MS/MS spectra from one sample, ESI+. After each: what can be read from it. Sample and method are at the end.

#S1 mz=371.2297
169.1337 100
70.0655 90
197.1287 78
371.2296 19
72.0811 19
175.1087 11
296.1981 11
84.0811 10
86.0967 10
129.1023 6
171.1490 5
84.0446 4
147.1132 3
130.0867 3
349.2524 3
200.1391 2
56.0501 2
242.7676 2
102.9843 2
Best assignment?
C17H31N4O5+; most likely C17H30N4O5 as [M+H]+. No structure assigned. Class: Polypeptides. Estimated probability 0.97. RT = 77 s.
Annotated peaks: 70.0655: C4H8N+ | 72.0811: C4H10N+ | 84.0811: C5H10N+ | 86.0967: C5H12N+ | 129.1023: C6H13N2O+ | 169.1337: C9H17N2O+ | 171.1490: C9H19N2O+ | 175.1087: C7H15N2O3+ | 197.1287: C10H17N2O2+ | 296.1981: C15H26N3O3+ (loss of C2H5NO2) | 371.2296: C17H31N4O5+ precursor
Chance of each structure for C17H30N4O5 [M+H]+: CC(C)C(NC(=O)C1CCCN1)C(=O)NC(C(=O)NCC(=O)O)C(C)C (in silico), p=22% | not listed, p=78%

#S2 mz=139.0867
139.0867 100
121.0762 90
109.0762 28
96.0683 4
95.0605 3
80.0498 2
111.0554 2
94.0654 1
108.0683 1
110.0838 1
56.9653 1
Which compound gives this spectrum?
C7H11N2O+; most likely C7H10N2O as [M+H]+. No structure assigned. Estimated probability 0.93. RT = 91 s.
Annotated peaks: 109.0762: C6H9N2+ (loss of CH2O) | 121.0762: C7H9N2+ (loss of H2O) | 139.0867: C7H11N2O+ precursor
Chance of each structure for C7H10N2O [M+H]+: 2-(3-methylpyrazin-2-yl)ethanol, Cc1nccnc1CCO, p=30% | 2-(6-methylpyrazin-2-yl)ethanol, Cc1cncc(CCO)n1, p=21% | 2-(5-methylpyrazin-2-yl)ethanol, Cc1cnc(CCO)cn1, p=5% | 3-(2-methyl-1H-imidazol-5-yl)prop-2-en-1-ol, Cc1ncc(C=CCO)[nH]1, p=3% | not listed, p=41%

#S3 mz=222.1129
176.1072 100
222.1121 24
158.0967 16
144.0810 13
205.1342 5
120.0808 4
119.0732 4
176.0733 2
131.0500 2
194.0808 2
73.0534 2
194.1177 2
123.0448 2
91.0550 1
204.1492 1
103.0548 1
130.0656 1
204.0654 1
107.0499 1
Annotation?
The ion is C12H16NO3+. May be an in-source fragment. Estimated probability 1.00. RT = 86 s.
Annotated peaks: 120.0808: C8H10N+ | 144.0810: C10H10N+ (loss of C2H6O3) | 158.0967: C11H12N+ (loss of CH2O2 + H2O) | 176.1072: C11H14NO+ (loss of CH2O2) | 222.1121: C12H16NO3+ precursor

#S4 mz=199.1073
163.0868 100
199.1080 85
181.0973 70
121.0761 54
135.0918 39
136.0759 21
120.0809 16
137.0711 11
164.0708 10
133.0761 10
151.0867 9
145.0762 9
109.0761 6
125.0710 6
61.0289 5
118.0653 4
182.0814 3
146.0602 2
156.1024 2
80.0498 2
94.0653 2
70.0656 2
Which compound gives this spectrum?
C9H15N2O3+; most likely C9H14N2O3 as [M+H]+. No structure assigned. Class: Diazines. Estimated probability 0.97. RT = 66 s.
Annotated peaks: 61.0289: C2H5O2+ | 109.0761: C6H9N2+ (loss of C3H6O3) | 120.0809: C8H10N+ (loss of CH5NO3) | 121.0761: C7H9N2+ (loss of C2H6O3) | 125.0710: C6H9N2O+ (loss of C3H6O2) | 133.0761: C8H9N2+ (loss of CH6O3) | 135.0918: C8H11N2+ (loss of CH2O2 + H2O) | 136.0759: C8H10NO+ (loss of CH5NO2) | 137.0711: C7H9N2O+ (loss of C2H6O2) | 145.0762: C9H9N2+ (loss of 3 H2O) | 151.0867: C8H11N2O+ (loss of CH4O2) | 163.0868: C9H11N2O+ (loss of 2 H2O) | 164.0708: C9H10NO2+ (loss of H2O + NH3) | 181.0973: C9H13N2O2+ (loss of H2O) | 199.1080: C9H15N2O3+ precursor
Chance of each structure for C9H14N2O3 [M+H]+: 2-Methyl-3-(2',3',4'-trihydroxybutyl)pyrazine, Cc1nccnc1CC(O)C(O)CO, p=26% | 4-(6-methylpyrazin-2-yl)butane-1,2,3-triol, Cc1cncc(CC(O)C(O)CO)n1, p=22% | not listed, p=52%

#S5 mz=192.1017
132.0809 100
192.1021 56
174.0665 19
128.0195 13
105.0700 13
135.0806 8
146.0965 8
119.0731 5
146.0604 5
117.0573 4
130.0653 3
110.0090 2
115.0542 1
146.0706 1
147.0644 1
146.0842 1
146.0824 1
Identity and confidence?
The ion is C11H14NO2+. Estimated probability 0.99. RT = 97 s.
Annotated peaks: 105.0700: C8H9+ (loss of C3H5NO2) | 132.0809: C9H10N+ (loss of C2H4O2) | 135.0806: C9H11O+ (loss of C2H3NO) | 146.0604: C9H8NO+ (loss of C2H6O) | 146.0965: C10H12N+ (loss of CH2O2) | 192.1021: C11H14NO2+ precursor

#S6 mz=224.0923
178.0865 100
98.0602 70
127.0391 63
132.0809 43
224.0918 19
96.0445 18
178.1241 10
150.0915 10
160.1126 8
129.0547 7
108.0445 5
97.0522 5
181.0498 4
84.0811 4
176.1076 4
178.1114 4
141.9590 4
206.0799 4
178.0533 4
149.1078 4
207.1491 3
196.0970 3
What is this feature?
C11H14NO4+; most likely C11H13NO4 as [M+H]+. No structure assigned. Estimated probability 0.91. RT = 82 s.
Annotated peaks: 84.0811: C5H10N+ | 96.0445: C5H6NO+ | 98.0602: C5H8NO+ | 108.0445: C6H6NO+ | 127.0391: C6H7O3+ (loss of C5H7NO) | 129.0547: C6H9O3+ (loss of C5H5NO) | 132.0809: C9H10N+ (loss of C2H4O4) | 150.0915: C9H12NO+ (loss of C2H2O3) | 178.0865: C10H12NO2+ (loss of CH2O2) | 181.0498: C9H9O4+ (loss of C2H5N) | 224.0918: C11H14NO4+ precursor
Chance of each structure for C11H13NO4 [M+H]+: 2-(carboxymethylamino)-3-phenylpropanoic acid, O=C(O)CNC(Cc1ccccc1)C(=O)O, p=10% | not listed, p=90%

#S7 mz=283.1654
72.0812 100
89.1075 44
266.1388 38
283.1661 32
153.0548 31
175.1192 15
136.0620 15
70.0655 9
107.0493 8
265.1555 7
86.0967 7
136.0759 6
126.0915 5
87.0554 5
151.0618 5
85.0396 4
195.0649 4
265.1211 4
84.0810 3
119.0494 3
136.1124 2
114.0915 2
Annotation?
C14H23N2O4+; most likely C14H22N2O4 as [M+H]+. No structure assigned. Class: Phenols. Estimated probability 0.95. RT = 74 s.
Annotated peaks: 70.0655: C4H8N+ | 72.0812: C4H10N+ | 85.0396: C3H5N2O+ | 86.0967: C5H12N+ | 87.0554: C3H7N2O+ | 89.1075: C4H13N2+ | 107.0493: C7H7O+ | 126.0915: C7H12NO+ | 136.0759: C8H10NO+ | 153.0548: C8H9O3+ | 265.1555: C14H21N2O3+ (loss of H2O) | 266.1388: C14H20NO4+ (loss of NH3) | 283.1661: C14H23N2O4+ precursor

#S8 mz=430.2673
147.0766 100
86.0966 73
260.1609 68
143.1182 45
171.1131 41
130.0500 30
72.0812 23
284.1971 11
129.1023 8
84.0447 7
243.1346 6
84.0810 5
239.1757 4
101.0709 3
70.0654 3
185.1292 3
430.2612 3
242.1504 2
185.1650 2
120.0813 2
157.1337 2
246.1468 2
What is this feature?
C19H36N5O6+; most likely C19H35N5O6 as [M+H]+. No structure assigned. Class: Polypeptides. Estimated probability 0.98. RT = 85 s.
Annotated peaks: 72.0812: C4H10N+ | 84.0447: C4H6NO+ | 84.0810: C5H10N+ | 86.0966: C5H12N+ | 129.1023: C6H13N2O+ | 130.0500: C5H8NO3+ | 143.1182: C7H15N2O+ | 147.0766: C5H11N2O3+ | 171.1131: C8H15N2O2+ | 243.1346: C11H19N2O4+ | 260.1609: C11H22N3O4+ | 284.1971: C14H26N3O3+
Chance of each structure for C19H35N5O6 [M+H]+: CC(C)CC(NC(=O)C(NC(=O)C(C)N)C(C)C)C(=O)NC(CCC(N)=O)C(=O)O (in silico), p=9% | CCC(C)C(NC(=O)C(NC(=O)C(C)N)C(C)C)C(=O)NC(CCC(N)=O)C(=O)O (in silico), p=3% | not listed, p=88%

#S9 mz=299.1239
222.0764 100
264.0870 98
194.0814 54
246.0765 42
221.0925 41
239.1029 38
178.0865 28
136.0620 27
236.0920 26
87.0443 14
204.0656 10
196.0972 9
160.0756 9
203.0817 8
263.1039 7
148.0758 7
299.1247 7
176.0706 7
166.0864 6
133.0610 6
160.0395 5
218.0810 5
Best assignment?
The ion is C13H19N2O6+. Estimated probability 0.94. RT = 67 s.
Annotated peaks: 87.0443: C4H7O2+ | 133.0610: C4H9N2O3+ | 148.0758: C9H10NO+ | 160.0395: C9H6NO2+ | 160.0756: C10H10NO+ | 166.0864: C9H12NO2+ | 176.0706: C10H10NO2+ | 178.0865: C10H12NO2+ | 194.0814: C10H12NO3+ | 196.0972: C10H14NO3+ | 203.0817: C11H11N2O2+ (loss of C2H8O4) | 204.0656: C11H10NO3+ (loss of C2H9NO3) | 218.0810: C12H12NO3+ (loss of CH7NO3) | 221.0925: C11H13N2O3+ (loss of C2H6O3) | 222.0764: C11H12NO4+ (loss of C2H7NO2) | 236.0920: C12H14NO4+ (loss of CH5NO2) | 239.1029: C11H15N2O4+ (loss of C2H4O2) | 246.0765: C13H12NO4+ (loss of 2 H2O + NH3) | 263.1039: C13H15N2O4+ (loss of 2 H2O) | 264.0870: C13H14NO5+ (loss of H2O + NH3) | 299.1247: C13H19N2O6+ precursor

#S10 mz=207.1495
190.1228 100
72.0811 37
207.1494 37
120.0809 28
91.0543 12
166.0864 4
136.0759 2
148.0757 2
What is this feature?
C12H19N2O+; most likely C12H18N2O as [M+H]+. No structure assigned. Class: Benzene and substituted derivatives. Estimated probability 1.00. RT = 79 s.
Annotated peaks: 72.0811: C4H10N+ | 91.0543: C7H7+ | 120.0809: C8H10N+ (loss of C4H9NO) | 190.1228: C12H16NO+ (loss of NH3) | 207.1494: C12H19N2O+ precursor
Chance of each structure for C12H18N2O [M+H]+: N-(4-aminobutyl)-2-phenylacetamide, NCCCCNC(=O)Cc1ccccc1 (in silico), p=22% | not listed, p=78%

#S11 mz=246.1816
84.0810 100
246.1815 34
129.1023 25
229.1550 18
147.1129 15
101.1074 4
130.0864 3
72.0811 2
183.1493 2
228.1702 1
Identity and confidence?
C11H24N3O3+; most likely C11H23N3O3 as [M+H]+. No structure assigned. Class: Carboxylic acids and derivatives. Estimated probability 0.99. RT = 70 s.
Annotated peaks: 84.0810: C5H10N+ | 101.1074: C5H13N2+ | 129.1023: C6H13N2O+ | 147.1129: C6H15N2O2+ (loss of C5H9NO) | 229.1550: C11H21N2O3+ (loss of NH3) | 246.1815: C11H24N3O3+ precursor
Chance of each structure for C11H23N3O3 [M+H]+: Lysylvaline, CC(C)C(NC(=O)C(N)CCCCN)C(=O)O, p=30% | Valyllysine, CC(C)C(N)C(=O)NC(CCCCN)C(=O)O, p=5% | not listed, p=65%

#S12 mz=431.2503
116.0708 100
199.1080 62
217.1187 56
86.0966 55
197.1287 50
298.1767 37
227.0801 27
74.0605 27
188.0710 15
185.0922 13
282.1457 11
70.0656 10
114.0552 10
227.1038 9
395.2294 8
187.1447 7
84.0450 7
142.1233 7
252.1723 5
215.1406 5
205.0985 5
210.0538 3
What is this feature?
C19H35N4O7+; most likely C19H34N4O7 as [M+H]+. No structure assigned. Estimated probability 0.99. RT = 90 s.
Annotated peaks: 70.0656: C4H8N+ | 74.0605: C3H8NO+ | 84.0450: C4H6NO+ | 86.0966: C5H12N+ | 114.0552: C5H8NO2+ | 116.0708: C5H10NO2+ | 142.1233: C8H16NO+ | 185.0922: C8H13N2O3+ | 187.1447: C9H19N2O2+ | 188.0710: C11H10NO2+ | 197.1287: C10H17N2O2+ | 199.1080: C9H15N2O3+ | 217.1187: C9H17N2O4+ | 227.0801: C10H13NO5+• | 227.1038: C10H15N2O4+ | 282.1457: C13H20N3O4+ | 298.1767: C14H24N3O4+ | 395.2294: C19H31N4O5+ (loss of 2 H2O)
Chance of each structure for C19H34N4O7 [M+H]+: CC(C)CC(N)C(=O)NC(C(=O)NC(C(=O)N1CCCC1C(=O)O)C(C)O)C(C)O (in silico), p=16% | not listed, p=84%

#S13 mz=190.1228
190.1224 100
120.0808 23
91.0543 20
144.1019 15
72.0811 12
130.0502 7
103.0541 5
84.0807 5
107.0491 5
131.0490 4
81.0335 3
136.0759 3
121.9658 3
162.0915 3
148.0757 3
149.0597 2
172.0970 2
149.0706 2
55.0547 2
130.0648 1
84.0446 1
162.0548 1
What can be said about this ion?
The ion is C12H16NO+. Estimated probability 1.00. RT = 80 s.
Annotated peaks: 55.0547: C4H7+ | 72.0811: C4H10N+ | 81.0335: C5H5O+ | 84.0446: C4H6NO+ | 84.0807: C5H10N+ | 91.0543: C7H7+ (loss of C5H9NO) | 103.0541: C8H7+ (loss of C4H9NO) | 107.0491: C7H7O+ (loss of C5H9N) | 120.0808: C8H10N+ (loss of C4H6O) | 130.0648: C9H8N+ (loss of C3H8O) | 131.0490: C9H7O+ (loss of C3H9N) | 136.0759: C8H10NO+ (loss of C4H6) | 148.0757: C9H10NO+ (loss of C3H6) | 162.0915: C10H12NO+ (loss of C2H4) | 190.1224: C12H16NO+ precursor

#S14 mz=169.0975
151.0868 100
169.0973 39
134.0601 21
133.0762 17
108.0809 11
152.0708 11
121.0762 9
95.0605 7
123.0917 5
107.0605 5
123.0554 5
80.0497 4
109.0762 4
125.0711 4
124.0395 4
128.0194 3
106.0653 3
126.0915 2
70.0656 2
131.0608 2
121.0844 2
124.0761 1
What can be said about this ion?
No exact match. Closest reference: 5-acetyl-2,6-dimethyl-2,3-dihydro-1H-pyridin-4-one, CC(=O)C1=C(C)NC(C)CC1=O ([M+H]+ 168.1019), shifted by +0.9952 (+N -CH). Formula C8H12N2O2, [M+H]+. The scaffold is a hypothesis. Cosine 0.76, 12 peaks. RT = 78 s.
Annotated peaks: 80.0497: C5H6N+ (loss of C3H7NO2) | 95.0605: C5H7N2+ (loss of C3H6O2) | 106.0653: C7H8N+ (loss of CH5NO2) | 107.0605: C6H7N2+ (loss of C2H6O2) | 108.0809: C7H10N+ (loss of CH3NO2) | 109.0762: C6H9N2+ (loss of C2H4O2) | 121.0762: C7H9N2+ (loss of CH4O2) | 123.0554: C6H7N2O+ (loss of C2H6O) | 123.0917: C7H11N2+ (loss of CH2O2) | 126.0915: C7H12NO+ (loss of HNCO) | 133.0762: C8H9N2+ (loss of 2 H2O) | 134.0601: C8H8NO+ (loss of H2O + NH3) | 151.0868: C8H11N2O+ (loss of H2O) | 152.0708: C8H10NO2+ (loss of NH3) | 169.0973: C8H13N2O2+ precursor

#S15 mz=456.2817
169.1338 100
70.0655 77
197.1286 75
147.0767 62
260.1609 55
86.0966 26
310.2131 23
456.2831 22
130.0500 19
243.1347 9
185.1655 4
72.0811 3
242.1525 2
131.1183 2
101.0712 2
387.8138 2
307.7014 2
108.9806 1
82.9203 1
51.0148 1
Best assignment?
C21H38N5O6+; most likely C21H37N5O6 as [M+H]+. No structure assigned. Class: Polypeptides. Estimated probability 0.98. RT = 102 s.
Annotated peaks: 70.0655: C4H8N+ | 86.0966: C5H12N+ | 130.0500: C5H8NO3+ | 147.0767: C5H11N2O3+ | 169.1338: C9H17N2O+ | 197.1286: C10H17N2O2+ | 243.1347: C11H19N2O4+ | 260.1609: C11H22N3O4+ | 310.2131: C16H28N3O3+ | 456.2831: C21H38N5O6+ precursor
Chance of each structure for C21H37N5O6 [M+H]+: CC(C)CC(NC(=O)C(NC(=O)C1CCCN1)C(C)C)C(=O)NC(CCC(N)=O)C(=O)O (in silico), p=14% | CCC(C)C(NC(=O)C(NC(=O)C1CCCN1)C(C)C)C(=O)NC(CCC(N)=O)C(=O)O (in silico), p=7% | not listed, p=79%

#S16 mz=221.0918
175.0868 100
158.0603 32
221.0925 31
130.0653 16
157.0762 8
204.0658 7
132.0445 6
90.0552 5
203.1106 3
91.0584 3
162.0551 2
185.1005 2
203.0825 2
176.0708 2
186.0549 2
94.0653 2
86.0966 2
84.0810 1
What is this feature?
The ion is C11H13N2O3+. Class: Indoles and derivatives. Estimated probability 1.00. RT = 68 s.
Annotated peaks: 90.0552: C3H8NO2+ | 130.0653: C9H8N+ (loss of C2H5NO3) | 132.0445: C8H6NO+ (loss of C3H7NO2) | 157.0762: C10H9N2+ (loss of CH2O2 + H2O) | 158.0603: C10H8NO+ (loss of CH5NO2) | 175.0868: C10H11N2O+ (loss of CH2O2) | 204.0658: C11H10NO3+ (loss of NH3) | 221.0925: C11H13N2O3+ precursor

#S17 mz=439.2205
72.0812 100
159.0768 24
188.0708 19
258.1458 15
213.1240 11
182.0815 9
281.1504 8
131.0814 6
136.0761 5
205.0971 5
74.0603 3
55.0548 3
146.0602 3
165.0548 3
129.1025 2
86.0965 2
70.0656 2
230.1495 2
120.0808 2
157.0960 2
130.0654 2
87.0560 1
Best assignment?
C20H31N4O7+; most likely C20H30N4O7 as [M+H]+. No structure assigned. Class: Polypeptides. Estimated probability 0.97. RT = 100 s.
Annotated peaks: 72.0812: C4H10N+ | 131.0814: C5H11N2O2+ | 136.0761: C8H10NO+ | 159.0768: C6H11N2O3+ | 182.0815: C9H12NO3+ | 188.0708: C11H10NO2+ | 205.0971: C11H13N2O2+ | 213.1240: C10H17N2O3+ | 258.1458: C11H20N3O4+ | 281.1504: C14H21N2O4+

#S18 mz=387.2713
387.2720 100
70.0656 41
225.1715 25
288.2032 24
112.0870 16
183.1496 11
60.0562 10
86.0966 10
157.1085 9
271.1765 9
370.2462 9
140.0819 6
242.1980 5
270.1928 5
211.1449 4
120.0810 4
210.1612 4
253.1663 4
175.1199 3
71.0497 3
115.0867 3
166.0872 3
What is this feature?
C17H35N6O4+; most likely C17H34N6O4 as [M+H]+. No structure assigned. Estimated probability 0.99. RT = 66 s.
Annotated peaks: 70.0656: C4H8N+ | 71.0497: C4H7O+ | 86.0966: C5H12N+ | 112.0870: C5H10N3+ | 115.0867: C5H11N2O+ | 120.0810: C8H10N+ | 140.0819: C6H10N3O+ | 157.1085: C6H13N4O+ | 166.0872: C9H12NO2+ | 175.1199: C6H15N4O2+ | 183.1496: C10H19N2O+ | 210.1612: C11H20N3O+ | 211.1449: C11H19N2O2+ | 225.1715: C11H21N4O+ | 242.1980: C11H24N5O+ | 253.1663: C12H21N4O2+ | 270.1928: C12H24N5O2+ | 271.1765: C12H23N4O3+ | 288.2032: C12H26N5O3+ (loss of C5H9NO) | 370.2462: C17H32N5O4+ (loss of NH3) | 387.2720: C17H35N6O4+ precursor

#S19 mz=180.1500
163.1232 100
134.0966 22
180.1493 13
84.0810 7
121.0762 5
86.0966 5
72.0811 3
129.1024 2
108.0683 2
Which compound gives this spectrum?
C10H18N3+; most likely C10H17N3 as [M+H]+. No structure assigned. Estimated probability 0.92. RT = 74 s.
Annotated peaks: 84.0810: C5H10N+ (loss of C5H8N2) | 86.0966: C5H12N+ (loss of C5H6N2) | 121.0762: C7H9N2+ (loss of C3H9N) | 134.0966: C9H12N+ (loss of CH6N2) | 163.1232: C10H15N2+ (loss of NH3) | 180.1493: C10H18N3+ precursor

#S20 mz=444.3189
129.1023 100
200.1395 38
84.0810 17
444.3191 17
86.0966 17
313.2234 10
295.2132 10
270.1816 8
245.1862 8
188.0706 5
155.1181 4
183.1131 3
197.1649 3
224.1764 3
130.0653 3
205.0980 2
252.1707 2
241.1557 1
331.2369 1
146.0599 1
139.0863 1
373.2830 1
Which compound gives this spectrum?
C21H42N5O5+; most likely C21H41N5O5 as [M+H]+. No structure assigned. Class: Polypeptides. Estimated probability 0.97. RT = 95 s.
Annotated peaks: 84.0810: C5H10N+ | 86.0966: C5H12N+ | 129.1023: C6H13N2O+ | 155.1181: C8H15N2O+ | 188.0706: C11H10NO2+ | 200.1395: C9H18N3O2+ | 245.1862: C12H25N2O3+ | 270.1816: C13H24N3O3+ | 295.2132: C15H27N4O2+ | 313.2234: C15H29N4O3+ | 444.3191: C21H42N5O5+ precursor

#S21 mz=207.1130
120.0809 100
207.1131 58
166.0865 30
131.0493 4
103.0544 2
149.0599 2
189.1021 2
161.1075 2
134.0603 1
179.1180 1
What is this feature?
Level 3: related to the [M+H]+ ion of Glycyl-L-phenylalanine, NCC(=O)NC(Cc1ccccc1)C(=O)O, with -O (-15.9949 Da). Formula C11H14N2O2, [M+H]+. Probably one oxygen fewer (a deoxy form); the site is not known. Treat the relationship as a lead only. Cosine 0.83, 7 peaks. RT = 75 s.
Annotated peaks: 103.0544: C8H7+ | 120.0809: C8H10N+ (loss of C3H5NO2) | 131.0493: C9H7O+ (loss of C2H8N2O) | 134.0603: C8H8NO+ (loss of C3H7NO) | 149.0599: C9H9O2+ (loss of C2H6N2) | 161.1075: C10H13N2+ (loss of CH2O2) | 166.0865: C9H12NO2+ (loss of C2H3N) | 189.1021: C11H13N2O+ (loss of H2O) | 207.1131: C11H15N2O2+ precursor

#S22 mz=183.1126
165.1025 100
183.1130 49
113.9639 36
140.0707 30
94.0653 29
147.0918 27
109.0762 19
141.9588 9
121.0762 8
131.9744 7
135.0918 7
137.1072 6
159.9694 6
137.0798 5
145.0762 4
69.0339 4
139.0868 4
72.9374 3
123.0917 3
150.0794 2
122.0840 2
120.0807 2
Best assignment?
The ion is C9H15N2O2+. May be an in-source fragment. Estimated probability 0.98. RT = 98 s.
Annotated peaks: 94.0653: C6H8N+ (loss of C3H7NO2) | 109.0762: C6H9N2+ (loss of C3H6O2) | 121.0762: C7H9N2+ (loss of C2H6O2) | 135.0918: C8H11N2+ (loss of CH4O2) | 137.1072: C8H13N2+ (loss of CH2O2) | 140.0707: C7H10NO2+ (loss of C2H5N) | 147.0918: C9H11N2+ (loss of 2 H2O) | 165.1025: C9H13N2O+ (loss of H2O) | 183.1130: C9H15N2O2+ precursor

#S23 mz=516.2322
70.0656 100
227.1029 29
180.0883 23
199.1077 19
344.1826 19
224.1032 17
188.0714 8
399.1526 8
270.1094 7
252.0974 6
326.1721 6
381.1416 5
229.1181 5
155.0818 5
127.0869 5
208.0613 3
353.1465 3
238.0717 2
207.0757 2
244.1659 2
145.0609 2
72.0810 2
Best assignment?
Unassigned. RT = 88 s

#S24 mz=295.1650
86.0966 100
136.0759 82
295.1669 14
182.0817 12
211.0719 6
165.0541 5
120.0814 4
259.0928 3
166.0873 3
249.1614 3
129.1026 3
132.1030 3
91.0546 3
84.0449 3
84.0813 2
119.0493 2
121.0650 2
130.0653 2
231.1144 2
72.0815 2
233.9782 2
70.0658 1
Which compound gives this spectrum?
Tentative: Ile-Tyr (C15H22N2O4, [M+H]+), CCC(C)C(N)C(=O)NC(Cc1ccc(O)cc1)C(=O)O, or a close isomer. Belongs to Carboxylic acids and derivatives. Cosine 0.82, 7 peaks. RT = 92 s.
Annotated peaks: 70.0658: C4H8N+ | 84.0813: C5H10N+ | 86.0966: C5H12N+ | 91.0546: C7H7+ | 119.0493: C8H7O+ | 120.0814: C8H10N+ | 129.1026: C6H13N2O+ | 136.0759: C8H10NO+ | 165.0541: C9H9O3+ | 182.0817: C9H12NO3+ | 295.1669: C15H23N2O4+ precursor

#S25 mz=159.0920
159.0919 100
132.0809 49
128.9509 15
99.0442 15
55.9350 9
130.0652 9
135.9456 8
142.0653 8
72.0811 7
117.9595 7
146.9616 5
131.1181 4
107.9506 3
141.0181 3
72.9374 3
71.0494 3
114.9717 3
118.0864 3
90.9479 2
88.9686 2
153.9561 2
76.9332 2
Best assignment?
The ion is C10H11N2+. Estimated probability 1.00. RT = 101 s.
Annotated peaks: 130.0652: C9H8N+ (loss of CH3N) | 132.0809: C9H10N+ (loss of HCN) | 142.0653: C10H8N+ (loss of NH3) | 159.0919: C10H11N2+ precursor

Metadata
Acquired on: Q Exactive
Extract: methanol-water 1:1
Material: Fries
Method: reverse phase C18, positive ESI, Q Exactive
Title: Burger ingredients common human diet
Repository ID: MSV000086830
